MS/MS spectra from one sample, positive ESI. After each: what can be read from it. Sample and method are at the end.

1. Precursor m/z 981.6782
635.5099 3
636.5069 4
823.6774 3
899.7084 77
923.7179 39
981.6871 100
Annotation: Not annotated. tR 589 s.

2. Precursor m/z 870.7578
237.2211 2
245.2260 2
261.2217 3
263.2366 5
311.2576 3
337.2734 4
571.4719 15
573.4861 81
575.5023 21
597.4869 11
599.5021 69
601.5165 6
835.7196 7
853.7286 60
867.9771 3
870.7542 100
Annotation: Lipid: TG 52:5 (C55H96O6, [M+NH4]+). tR 596 s.
Assigned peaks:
  263.2366 C18H31O+
  337.2734 C21H37O3+
  571.4719 C37H63O4+
  573.4861 C37H65O4+
  575.5023 C37H67O4+
  597.4869 C39H65O4+
  599.5021 C39H67O4+
  601.5165 C39H69O4+
  835.7196 C55H95O5+ (loss of H2O + NH3)
  853.7286 C55H97O6+ (loss of NH3)
  870.7542 C55H100NO6+ (precursor)

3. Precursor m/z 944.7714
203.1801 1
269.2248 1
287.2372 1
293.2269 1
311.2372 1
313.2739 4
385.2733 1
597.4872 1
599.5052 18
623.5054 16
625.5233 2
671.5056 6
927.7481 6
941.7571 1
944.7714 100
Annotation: The ion is C61H102NO6+. Estimated probability 0.99. tR 602 s.
Assigned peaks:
  203.1801 C15H23+
  269.2248 C20H29+
  287.2372 C20H31O+
  311.2372 C22H31O+
  313.2739 C19H37O3+
  597.4872 C39H65O4+
  671.5056 C45H67O4+
  944.7714 C61H102NO6+ (precursor)

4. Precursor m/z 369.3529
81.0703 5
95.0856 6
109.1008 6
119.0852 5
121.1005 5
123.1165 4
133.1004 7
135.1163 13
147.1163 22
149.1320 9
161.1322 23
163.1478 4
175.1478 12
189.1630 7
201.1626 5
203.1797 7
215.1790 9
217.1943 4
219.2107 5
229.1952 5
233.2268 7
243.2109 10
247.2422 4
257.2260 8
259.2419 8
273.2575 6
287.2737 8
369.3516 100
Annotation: The ion is C27H45+. Estimated probability 1.00. tR 633 s.
Assigned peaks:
  81.0703 C6H9+
  95.0856 C7H11+
  109.1008 C8H13+
  119.0852 C9H11+
  121.1005 C9H13+
  123.1165 C9H15+
  133.1004 C10H13+
  135.1163 C10H15+
  147.1163 C11H15+
  149.1320 C11H17+
  161.1322 C12H17+
  163.1478 C12H19+
  175.1478 C13H19+
  189.1630 C14H21+
  201.1626 C15H21+
  203.1797 C15H23+
  215.1790 C16H23+
  217.1943 C16H25+
  219.2107 C16H27+
  229.1952 C17H25+
  233.2268 C17H29+
  243.2109 C18H27+
  247.2422 C18H31+
  257.2260 C19H29+
  259.2419 C19H31+
  273.2575 C20H33+ (loss of C7H12)
  287.2737 C21H35+ (loss of C6H10)
  369.3516 C27H45+ (precursor)

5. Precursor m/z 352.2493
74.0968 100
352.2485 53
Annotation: The ion is C20H34NO4+. Estimated probability 0.97. tR 664 s.
Assigned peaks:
  74.0968 C4H12N+
  352.2485 C20H34NO4+ (precursor)

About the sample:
Species: Homo sapiens
Method: reversed-phase LC-MS QTOF positive mode
Clinical group: Normoglycemic
Neuropathy: Neuropathy
Material: plasma
Dataset: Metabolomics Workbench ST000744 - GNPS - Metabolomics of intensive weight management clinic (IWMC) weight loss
